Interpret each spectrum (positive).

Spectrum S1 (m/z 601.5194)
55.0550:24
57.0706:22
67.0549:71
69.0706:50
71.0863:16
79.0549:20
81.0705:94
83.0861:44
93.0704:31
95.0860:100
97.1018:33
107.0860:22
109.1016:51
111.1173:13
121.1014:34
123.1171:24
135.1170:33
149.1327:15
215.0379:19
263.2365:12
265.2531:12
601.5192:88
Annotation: Ion formula C39H69O4+; adduct and structure open. Class: Glycerolipids. tR 14.3 min.
Fragment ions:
55.0550 = C4H7+
57.0706 = C4H9+
67.0549 = C5H7+
69.0706 = C5H9+
71.0863 = C5H11+
79.0549 = C6H7+
81.0705 = C6H9+
83.0861 = C6H11+
93.0704 = C7H9+
95.0860 = C7H11+
97.1018 = C7H13+
107.0860 = C8H11+
109.1016 = C8H13+
111.1173 = C8H15+
121.1014 = C9H13+
123.1171 = C9H15+
135.1170 = C10H15+
149.1327 = C11H17+
265.2531 = C18H33O+
601.5192 = precursor

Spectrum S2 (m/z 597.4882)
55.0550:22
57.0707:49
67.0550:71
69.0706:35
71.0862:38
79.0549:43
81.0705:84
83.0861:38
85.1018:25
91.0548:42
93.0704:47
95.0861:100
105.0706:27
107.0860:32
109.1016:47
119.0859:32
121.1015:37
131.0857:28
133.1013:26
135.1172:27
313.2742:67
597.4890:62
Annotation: Ion formula C39H65O4+; adduct and structure open. tR 14.5 min.
Fragment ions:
55.0550 = C4H7+
57.0707 = C4H9+
67.0550 = C5H7+
69.0706 = C5H9+
71.0862 = C5H11+
79.0549 = C6H7+
81.0705 = C6H9+
83.0861 = C6H11+
85.1018 = C6H13+
91.0548 = C7H7+
93.0704 = C7H9+
95.0861 = C7H11+
105.0706 = C8H9+
107.0860 = C8H11+
109.1016 = C8H13+
119.0859 = C9H11+
121.1015 = C9H13+
131.0857 = C10H11+
133.1013 = C10H13+
135.1172 = C10H15+
313.2742 = C19H37O3+
597.4890 = precursor

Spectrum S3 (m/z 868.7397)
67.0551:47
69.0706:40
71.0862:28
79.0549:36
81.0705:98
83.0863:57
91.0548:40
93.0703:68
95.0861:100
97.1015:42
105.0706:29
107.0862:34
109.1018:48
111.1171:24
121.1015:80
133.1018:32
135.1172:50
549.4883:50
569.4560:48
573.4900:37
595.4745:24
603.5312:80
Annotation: Lipid: TG 52:6 (C55H94O6, [M+NH4]+). tR 14.1 min.
Fragment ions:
67.0551 = C5H7+
69.0706 = C5H9+
71.0862 = C5H11+
79.0549 = C6H7+
81.0705 = C6H9+
83.0863 = C6H11+
91.0548 = C7H7+
93.0703 = C7H9+
95.0861 = C7H11+
97.1015 = C7H13+
105.0706 = C8H9+
107.0862 = C8H11+
109.1018 = C8H13+
111.1171 = C8H15+
121.1015 = C9H13+
133.1018 = C10H13+
135.1172 = C10H15+
549.4883 = C35H65O4+
573.4900 = C37H65O4+
595.4745 = C39H63O4+

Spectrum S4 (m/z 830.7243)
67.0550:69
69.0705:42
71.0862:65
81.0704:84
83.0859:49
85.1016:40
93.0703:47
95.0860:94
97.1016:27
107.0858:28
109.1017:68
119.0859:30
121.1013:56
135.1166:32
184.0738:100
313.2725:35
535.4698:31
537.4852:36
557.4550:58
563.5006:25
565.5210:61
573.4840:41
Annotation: [M+NH4]+ of TG 49:4, C52H92O6 (rule-based lipid annotation). tR 14.2 min.
Fragment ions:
67.0550 = C5H7+
69.0705 = C5H9+
71.0862 = C5H11+
81.0704 = C6H9+
83.0859 = C6H11+
85.1016 = C6H13+
93.0703 = C7H9+
95.0860 = C7H11+
97.1016 = C7H13+
107.0858 = C8H11+
109.1017 = C8H13+
119.0859 = C9H11+
121.1013 = C9H13+
135.1166 = C10H15+
565.5210 = C36H69O4+

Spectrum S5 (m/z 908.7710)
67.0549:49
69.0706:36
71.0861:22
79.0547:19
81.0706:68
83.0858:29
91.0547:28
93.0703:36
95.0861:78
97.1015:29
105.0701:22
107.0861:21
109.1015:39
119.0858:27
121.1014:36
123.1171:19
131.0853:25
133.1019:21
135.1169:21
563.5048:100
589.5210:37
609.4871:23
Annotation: [M+NH4]+ of TG 55:7, C58H98O6 (rule-based lipid annotation). tR 14.4 min.
Fragment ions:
67.0549 = C5H7+
69.0706 = C5H9+
71.0861 = C5H11+
79.0547 = C6H7+
81.0706 = C6H9+
83.0858 = C6H11+
91.0547 = C7H7+
93.0703 = C7H9+
95.0861 = C7H11+
97.1015 = C7H13+
105.0701 = C8H9+
107.0861 = C8H11+
109.1015 = C8H13+
119.0858 = C9H11+
121.1014 = C9H13+
123.1171 = C9H15+
131.0853 = C10H11+
133.1019 = C10H13+
135.1169 = C10H15+
563.5048 = C36H67O4+
589.5210 = C38H69O4+

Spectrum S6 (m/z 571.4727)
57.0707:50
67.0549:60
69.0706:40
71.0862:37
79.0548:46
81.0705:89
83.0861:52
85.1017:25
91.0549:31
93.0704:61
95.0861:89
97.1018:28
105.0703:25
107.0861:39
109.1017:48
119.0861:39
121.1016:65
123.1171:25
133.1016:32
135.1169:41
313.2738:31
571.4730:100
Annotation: Ion formula C35H64NaO4+; adduct and structure open. This ion alone may not settle the call. tR 14.5 min.
Fragment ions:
57.0707 = C4H9+
67.0549 = C5H7+
69.0706 = C5H9+
71.0862 = C5H11+
79.0548 = C6H7+
81.0705 = C6H9+
83.0861 = C6H11+
85.1017 = C6H13+
91.0549 = C7H7+
93.0704 = C7H9+
95.0861 = C7H11+
97.1018 = C7H13+
105.0703 = C8H9+
107.0861 = C8H11+
109.1017 = C8H13+
119.0861 = C9H11+
121.1016 = C9H13+
123.1171 = C9H15+
133.1016 = C10H13+
135.1169 = C10H15+
313.2738 = C19H37O3+
571.4730 = precursor

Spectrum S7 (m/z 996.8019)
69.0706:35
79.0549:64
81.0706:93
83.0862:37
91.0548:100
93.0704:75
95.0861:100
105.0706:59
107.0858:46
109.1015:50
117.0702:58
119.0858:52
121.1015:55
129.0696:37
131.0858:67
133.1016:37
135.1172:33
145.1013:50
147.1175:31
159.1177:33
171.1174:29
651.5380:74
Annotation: Best ion formula, uncertain: C65H106NO6+. tR 14.2 min.
Fragment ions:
69.0706 = C5H9+
79.0549 = C6H7+
81.0706 = C6H9+
83.0862 = C6H11+
91.0548 = C7H7+
93.0704 = C7H9+
95.0861 = C7H11+
105.0706 = C8H9+
107.0858 = C8H11+
109.1015 = C8H13+
117.0702 = C9H9+
119.0858 = C9H11+
121.1015 = C9H13+
129.0696 = C10H9+
131.0858 = C10H11+
133.1016 = C10H13+
135.1172 = C10H15+
145.1013 = C11H13+
147.1175 = C11H15+
159.1177 = C12H15+
171.1174 = C13H15+
651.5380 = C43H71O4+

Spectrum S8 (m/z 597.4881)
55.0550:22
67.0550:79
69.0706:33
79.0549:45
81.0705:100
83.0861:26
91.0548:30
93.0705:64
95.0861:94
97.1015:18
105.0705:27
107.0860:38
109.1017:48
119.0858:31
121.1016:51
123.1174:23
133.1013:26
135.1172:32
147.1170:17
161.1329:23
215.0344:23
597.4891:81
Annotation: Ion formula C39H65O4+; adduct and structure open. Class: Glycerolipids. tR 14.3 min.
Fragment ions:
55.0550 = C4H7+
67.0550 = C5H7+
69.0706 = C5H9+
79.0549 = C6H7+
81.0705 = C6H9+
83.0861 = C6H11+
91.0548 = C7H7+
93.0705 = C7H9+
95.0861 = C7H11+
97.1015 = C7H13+
105.0705 = C8H9+
107.0860 = C8H11+
109.1017 = C8H13+
119.0858 = C9H11+
121.1016 = C9H13+
123.1174 = C9H15+
133.1013 = C10H13+
135.1172 = C10H15+
147.1170 = C11H15+
161.1329 = C12H17+
597.4891 = precursor

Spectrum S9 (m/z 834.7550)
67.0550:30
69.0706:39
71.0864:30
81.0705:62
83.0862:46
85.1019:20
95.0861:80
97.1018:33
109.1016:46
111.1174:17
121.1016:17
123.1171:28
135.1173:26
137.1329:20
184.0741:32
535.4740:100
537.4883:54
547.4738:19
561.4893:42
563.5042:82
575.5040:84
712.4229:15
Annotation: triacylglycerol; TG 49:2; C52H96O6; [M+NH4]+. tR 14.6 min.
Fragment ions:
67.0550 = C5H7+
69.0706 = C5H9+
71.0864 = C5H11+
81.0705 = C6H9+
83.0862 = C6H11+
85.1019 = C6H13+
95.0861 = C7H11+
97.1018 = C7H13+
109.1016 = C8H13+
111.1174 = C8H15+
121.1016 = C9H13+
123.1171 = C9H15+
135.1173 = C10H15+
137.1329 = C10H17+
535.4740 = C34H63O4+
537.4883 = C34H65O4+
547.4738 = C35H63O4+
561.4893 = C36H65O4+
563.5042 = C36H67O4+
575.5040 = C37H67O4+

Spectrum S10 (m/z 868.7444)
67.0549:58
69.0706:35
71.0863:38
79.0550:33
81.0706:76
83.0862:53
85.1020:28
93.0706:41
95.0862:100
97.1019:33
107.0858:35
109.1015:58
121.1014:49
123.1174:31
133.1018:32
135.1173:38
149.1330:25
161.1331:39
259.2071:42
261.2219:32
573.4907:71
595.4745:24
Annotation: C55H98NO6+; most likely C55H94O6 as [M+NH4]+. No structure assigned. Class: Glycerolipids. tR 14.5 min.
Fragment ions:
67.0549 = C5H7+
69.0706 = C5H9+
71.0863 = C5H11+
79.0550 = C6H7+
81.0706 = C6H9+
83.0862 = C6H11+
85.1020 = C6H13+
93.0706 = C7H9+
95.0862 = C7H11+
97.1019 = C7H13+
107.0858 = C8H11+
109.1015 = C8H13+
121.1014 = C9H13+
123.1174 = C9H15+
133.1018 = C10H13+
135.1173 = C10H15+
149.1330 = C11H17+
161.1331 = C12H17+
259.2071 = C18H27O+
261.2219 = C18H29O+
573.4907 = C37H65O4+
595.4745 = C39H63O4+

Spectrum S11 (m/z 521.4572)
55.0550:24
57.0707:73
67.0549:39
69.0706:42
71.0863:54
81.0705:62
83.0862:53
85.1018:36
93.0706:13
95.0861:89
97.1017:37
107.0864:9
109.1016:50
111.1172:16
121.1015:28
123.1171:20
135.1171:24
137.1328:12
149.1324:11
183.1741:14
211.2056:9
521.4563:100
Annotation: Ion formula C33H61O4+; adduct and structure open. tR 14.1 min.
Fragment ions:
55.0550 = C4H7+
57.0707 = C4H9+
67.0549 = C5H7+
69.0706 = C5H9+
71.0863 = C5H11+
81.0705 = C6H9+
83.0862 = C6H11+
85.1018 = C6H13+
93.0706 = C7H9+
95.0861 = C7H11+
97.1017 = C7H13+
107.0864 = C8H11+
109.1016 = C8H13+
111.1172 = C8H15+
121.1015 = C9H13+
123.1171 = C9H15+
135.1171 = C10H15+
137.1328 = C10H17+
149.1324 = C11H17+
211.2056 = C14H27O+
521.4563 = precursor

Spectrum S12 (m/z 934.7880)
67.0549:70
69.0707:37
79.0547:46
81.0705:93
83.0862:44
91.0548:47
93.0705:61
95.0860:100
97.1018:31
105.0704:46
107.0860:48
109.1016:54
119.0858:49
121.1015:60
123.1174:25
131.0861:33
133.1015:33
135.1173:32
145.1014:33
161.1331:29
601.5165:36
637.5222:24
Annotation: Level 3: TG 57:8 | C60H100O6 | [M+NH4]+. Sum composition; the individual chains are not resolved. tR 14.3 min.
Fragment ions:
67.0549 = C5H7+
69.0707 = C5H9+
79.0547 = C6H7+
81.0705 = C6H9+
83.0862 = C6H11+
91.0548 = C7H7+
93.0705 = C7H9+
95.0860 = C7H11+
97.1018 = C7H13+
105.0704 = C8H9+
107.0860 = C8H11+
109.1016 = C8H13+
119.0858 = C9H11+
121.1015 = C9H13+
123.1174 = C9H15+
131.0861 = C10H11+
133.1015 = C10H13+
135.1173 = C10H15+
145.1014 = C11H13+
161.1331 = C12H17+
637.5222 = C42H69O4+

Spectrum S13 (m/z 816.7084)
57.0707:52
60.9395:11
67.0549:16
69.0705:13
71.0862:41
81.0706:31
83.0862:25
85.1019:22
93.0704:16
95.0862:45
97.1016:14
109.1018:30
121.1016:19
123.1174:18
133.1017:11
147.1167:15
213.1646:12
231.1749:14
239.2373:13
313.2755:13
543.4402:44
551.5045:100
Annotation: [M+NH4]+ of TG 48:4, C51H90O6 (rule-based lipid annotation). tR 14.1 min.
Fragment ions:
57.0707 = C4H9+
67.0549 = C5H7+
69.0705 = C5H9+
71.0862 = C5H11+
81.0706 = C6H9+
83.0862 = C6H11+
85.1019 = C6H13+
93.0704 = C7H9+
95.0862 = C7H11+
97.1016 = C7H13+
109.1018 = C8H13+
121.1016 = C9H13+
123.1174 = C9H15+
133.1017 = C10H13+
147.1167 = C11H15+
213.1646 = C16H21+
231.1749 = C16H23O+
239.2373 = C16H31O+
313.2755 = C19H37O3+
551.5045 = C35H67O4+

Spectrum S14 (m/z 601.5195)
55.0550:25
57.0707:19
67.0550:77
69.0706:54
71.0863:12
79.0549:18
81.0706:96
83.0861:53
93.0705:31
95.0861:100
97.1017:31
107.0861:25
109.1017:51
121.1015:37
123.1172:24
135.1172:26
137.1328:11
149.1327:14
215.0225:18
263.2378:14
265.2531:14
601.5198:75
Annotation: Ion formula C39H69O4+; adduct and structure open. Class: Glycerolipids. tR 14.5 min.
Fragment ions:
55.0550 = C4H7+
57.0707 = C4H9+
67.0550 = C5H7+
69.0706 = C5H9+
71.0863 = C5H11+
79.0549 = C6H7+
81.0706 = C6H9+
83.0861 = C6H11+
93.0705 = C7H9+
95.0861 = C7H11+
97.1017 = C7H13+
107.0861 = C8H11+
109.1017 = C8H13+
121.1015 = C9H13+
123.1172 = C9H15+
135.1172 = C10H15+
137.1328 = C10H17+
149.1327 = C11H17+
263.2378 = C18H31O+
265.2531 = C18H33O+
601.5198 = precursor

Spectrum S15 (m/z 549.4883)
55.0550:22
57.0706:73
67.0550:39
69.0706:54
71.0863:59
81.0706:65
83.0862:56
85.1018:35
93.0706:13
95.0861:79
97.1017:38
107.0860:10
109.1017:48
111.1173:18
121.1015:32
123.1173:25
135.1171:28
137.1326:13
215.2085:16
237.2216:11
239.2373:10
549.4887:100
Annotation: Ion formula C35H65O4+; adduct and structure open. tR 14.3 min.
Fragment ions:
55.0550 = C4H7+
57.0706 = C4H9+
67.0550 = C5H7+
69.0706 = C5H9+
71.0863 = C5H11+
81.0706 = C6H9+
83.0862 = C6H11+
85.1018 = C6H13+
93.0706 = C7H9+
95.0861 = C7H11+
97.1017 = C7H13+
107.0860 = C8H11+
109.1017 = C8H13+
111.1173 = C8H15+
121.1015 = C9H13+
123.1173 = C9H15+
135.1171 = C10H15+
137.1326 = C10H17+
237.2216 = C16H29O+
239.2373 = C16H31O+
549.4887 = precursor

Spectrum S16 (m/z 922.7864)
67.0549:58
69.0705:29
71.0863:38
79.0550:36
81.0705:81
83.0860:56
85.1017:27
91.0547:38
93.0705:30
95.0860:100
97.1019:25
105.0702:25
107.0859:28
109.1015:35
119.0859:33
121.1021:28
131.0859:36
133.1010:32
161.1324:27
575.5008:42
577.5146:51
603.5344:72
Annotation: Ion formula C59H104NO6+; adduct and structure open. tR 14.6 min.
Fragment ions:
67.0549 = C5H7+
69.0705 = C5H9+
71.0863 = C5H11+
79.0550 = C6H7+
81.0705 = C6H9+
83.0860 = C6H11+
85.1017 = C6H13+
91.0547 = C7H7+
93.0705 = C7H9+
95.0860 = C7H11+
97.1019 = C7H13+
105.0702 = C8H9+
107.0859 = C8H11+
109.1015 = C8H13+
119.0859 = C9H11+
121.1021 = C9H13+
131.0859 = C10H11+
133.1010 = C10H13+
161.1324 = C12H17+

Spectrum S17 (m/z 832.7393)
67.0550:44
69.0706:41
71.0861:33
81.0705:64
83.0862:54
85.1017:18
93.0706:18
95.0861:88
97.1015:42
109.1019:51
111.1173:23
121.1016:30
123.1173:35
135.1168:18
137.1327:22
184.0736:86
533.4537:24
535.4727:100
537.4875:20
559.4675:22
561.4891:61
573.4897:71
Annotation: triacylglycerol; TG 49:3; C52H94O6; [M+NH4]+. tR 14.2 min.
Fragment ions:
67.0550 = C5H7+
69.0706 = C5H9+
71.0861 = C5H11+
81.0705 = C6H9+
83.0862 = C6H11+
85.1017 = C6H13+
93.0706 = C7H9+
95.0861 = C7H11+
97.1015 = C7H13+
109.1019 = C8H13+
111.1173 = C8H15+
121.1016 = C9H13+
123.1173 = C9H15+
135.1168 = C10H15+
137.1327 = C10H17+
535.4727 = C34H63O4+
561.4891 = C36H65O4+
573.4897 = C37H65O4+

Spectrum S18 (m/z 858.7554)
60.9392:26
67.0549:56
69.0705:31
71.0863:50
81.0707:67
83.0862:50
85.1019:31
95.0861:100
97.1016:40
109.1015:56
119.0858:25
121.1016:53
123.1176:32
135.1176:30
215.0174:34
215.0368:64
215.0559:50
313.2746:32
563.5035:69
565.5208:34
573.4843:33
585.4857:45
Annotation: Best ion formula, uncertain: C54H100NO6+. tR 14.5 min.
Fragment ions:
67.0549 = C5H7+
69.0705 = C5H9+
71.0863 = C5H11+
81.0707 = C6H9+
83.0862 = C6H11+
85.1019 = C6H13+
95.0861 = C7H11+
97.1016 = C7H13+
109.1015 = C8H13+
119.0858 = C9H11+
121.1016 = C9H13+
123.1176 = C9H15+
135.1176 = C10H15+
215.0559 = C9H11O6+
313.2746 = C19H37O3+
565.5208 = C36H69O4+

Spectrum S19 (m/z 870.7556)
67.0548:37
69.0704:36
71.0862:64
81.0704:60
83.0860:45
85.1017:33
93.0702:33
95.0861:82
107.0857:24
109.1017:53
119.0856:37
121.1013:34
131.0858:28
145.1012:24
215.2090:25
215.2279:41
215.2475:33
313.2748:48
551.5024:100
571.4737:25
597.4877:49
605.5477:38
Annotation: Level 3: TG 52:5 | C55H96O6 | [M+NH4]+. tR 14.5 min.
Fragment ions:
67.0548 = C5H7+
69.0704 = C5H9+
71.0862 = C5H11+
81.0704 = C6H9+
83.0860 = C6H11+
85.1017 = C6H13+
93.0702 = C7H9+
95.0861 = C7H11+
107.0857 = C8H11+
109.1017 = C8H13+
119.0856 = C9H11+
121.1013 = C9H13+
131.0858 = C10H11+
145.1012 = C11H13+
313.2748 = C19H37O3+
571.4737 = C37H63O4+

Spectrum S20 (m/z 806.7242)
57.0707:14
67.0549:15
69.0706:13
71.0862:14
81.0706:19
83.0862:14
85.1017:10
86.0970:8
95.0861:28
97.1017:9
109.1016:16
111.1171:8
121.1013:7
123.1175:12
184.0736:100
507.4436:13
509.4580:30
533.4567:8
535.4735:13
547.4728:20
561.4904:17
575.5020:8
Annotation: Level 3: TG 47:2 | C50H92O6 | [M+NH4]+. tR 14.2 min.
Fragment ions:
57.0707 = C4H9+
67.0549 = C5H7+
69.0706 = C5H9+
71.0862 = C5H11+
81.0706 = C6H9+
83.0862 = C6H11+
85.1017 = C6H13+
95.0861 = C7H11+
97.1017 = C7H13+
109.1016 = C8H13+
111.1171 = C8H15+
121.1013 = C9H13+
123.1175 = C9H15+
507.4436 = C32H59O4+
509.4580 = C32H61O4+
533.4567 = C34H61O4+
535.4735 = C34H63O4+
547.4728 = C35H63O4+
561.4904 = C36H65O4+

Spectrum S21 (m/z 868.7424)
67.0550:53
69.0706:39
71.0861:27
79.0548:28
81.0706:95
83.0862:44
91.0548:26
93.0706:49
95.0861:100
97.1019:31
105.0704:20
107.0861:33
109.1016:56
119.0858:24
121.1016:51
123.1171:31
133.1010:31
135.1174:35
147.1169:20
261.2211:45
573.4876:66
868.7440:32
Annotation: C55H98NO6+; most likely C55H94O6 as [M+NH4]+. No structure assigned. tR 14.3 min.
Fragment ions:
67.0550 = C5H7+
69.0706 = C5H9+
71.0861 = C5H11+
79.0548 = C6H7+
81.0706 = C6H9+
83.0862 = C6H11+
91.0548 = C7H7+
93.0706 = C7H9+
95.0861 = C7H11+
97.1019 = C7H13+
105.0704 = C8H9+
107.0861 = C8H11+
109.1016 = C8H13+
119.0858 = C9H11+
121.1016 = C9H13+
123.1171 = C9H15+
133.1010 = C10H13+
135.1174 = C10H15+
147.1169 = C11H15+
868.7440 = precursor

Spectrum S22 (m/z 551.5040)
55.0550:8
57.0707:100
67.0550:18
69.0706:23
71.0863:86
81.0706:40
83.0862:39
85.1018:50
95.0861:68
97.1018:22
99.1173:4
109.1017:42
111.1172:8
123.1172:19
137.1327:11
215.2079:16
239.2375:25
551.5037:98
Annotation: Ion formula C35H67O4+; adduct and structure open. Class: Glycerolipids. tR 14.4 min.
Fragment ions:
55.0550 = C4H7+
57.0707 = C4H9+
67.0550 = C5H7+
69.0706 = C5H9+
71.0863 = C5H11+
81.0706 = C6H9+
83.0862 = C6H11+
85.1018 = C6H13+
95.0861 = C7H11+
97.1018 = C7H13+
99.1173 = C7H15+
109.1017 = C8H13+
111.1172 = C8H15+
123.1172 = C9H15+
137.1327 = C10H17+
239.2375 = C16H31O+
551.5037 = precursor

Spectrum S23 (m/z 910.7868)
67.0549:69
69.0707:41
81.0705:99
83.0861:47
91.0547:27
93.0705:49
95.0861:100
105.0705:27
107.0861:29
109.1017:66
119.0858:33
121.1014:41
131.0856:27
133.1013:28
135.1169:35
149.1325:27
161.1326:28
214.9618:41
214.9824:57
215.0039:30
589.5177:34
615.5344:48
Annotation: [M+NH4]+ of TG 55:6, C58H100O6 (rule-based lipid annotation). tR 14.6 min.
Fragment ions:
67.0549 = C5H7+
69.0707 = C5H9+
81.0705 = C6H9+
83.0861 = C6H11+
91.0547 = C7H7+
93.0705 = C7H9+
95.0861 = C7H11+
105.0705 = C8H9+
107.0861 = C8H11+
109.1017 = C8H13+
119.0858 = C9H11+
121.1014 = C9H13+
131.0856 = C10H11+
133.1013 = C10H13+
135.1169 = C10H15+
149.1325 = C11H17+
161.1326 = C12H17+

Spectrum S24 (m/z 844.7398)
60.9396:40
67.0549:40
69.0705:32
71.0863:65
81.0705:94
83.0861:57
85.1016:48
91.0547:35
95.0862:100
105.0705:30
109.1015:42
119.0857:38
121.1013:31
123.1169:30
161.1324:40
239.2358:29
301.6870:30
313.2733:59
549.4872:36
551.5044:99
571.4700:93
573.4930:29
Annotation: Best ion formula, uncertain: C53H98NO6+. tR 14.5 min.
Fragment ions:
67.0549 = C5H7+
69.0705 = C5H9+
71.0863 = C5H11+
81.0705 = C6H9+
83.0861 = C6H11+
85.1016 = C6H13+
91.0547 = C7H7+
95.0862 = C7H11+
105.0705 = C8H9+
109.1015 = C8H13+
119.0857 = C9H11+
121.1013 = C9H13+
123.1169 = C9H15+
161.1324 = C12H17+
551.5044 = C35H67O4+

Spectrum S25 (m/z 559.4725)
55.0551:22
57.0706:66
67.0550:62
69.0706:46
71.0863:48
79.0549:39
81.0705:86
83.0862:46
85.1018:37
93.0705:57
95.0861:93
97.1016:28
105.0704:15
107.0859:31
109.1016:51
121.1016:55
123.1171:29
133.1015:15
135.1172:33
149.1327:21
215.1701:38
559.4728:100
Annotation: Best ion formula, uncertain: C36H63O4+. tR 14.5 min.
Fragment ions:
55.0551 = C4H7+
57.0706 = C4H9+
67.0550 = C5H7+
69.0706 = C5H9+
71.0863 = C5H11+
79.0549 = C6H7+
81.0705 = C6H9+
83.0862 = C6H11+
85.1018 = C6H13+
93.0705 = C7H9+
95.0861 = C7H11+
97.1016 = C7H13+
105.0704 = C8H9+
107.0859 = C8H11+
109.1016 = C8H13+
121.1016 = C9H13+
123.1171 = C9H15+
133.1015 = C10H13+
135.1172 = C10H15+
149.1327 = C11H17+
559.4728 = precursor

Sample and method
Organism or sample type: Danio rerio
MS platform: Thermo Q Exactive HF-X Orbitrap
Preparation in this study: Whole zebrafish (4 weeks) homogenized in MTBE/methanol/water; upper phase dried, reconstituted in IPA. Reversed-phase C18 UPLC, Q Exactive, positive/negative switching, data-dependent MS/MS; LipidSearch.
Sample: time: 4 weeks; material: muscle; method: reversed phase C18, positive/negative switching, lipidomics; genotype: wild type; chromatography: Reversed phase; ACQUITY UPLC BEH C18 (100 x 2.1mm,1.7um)
Data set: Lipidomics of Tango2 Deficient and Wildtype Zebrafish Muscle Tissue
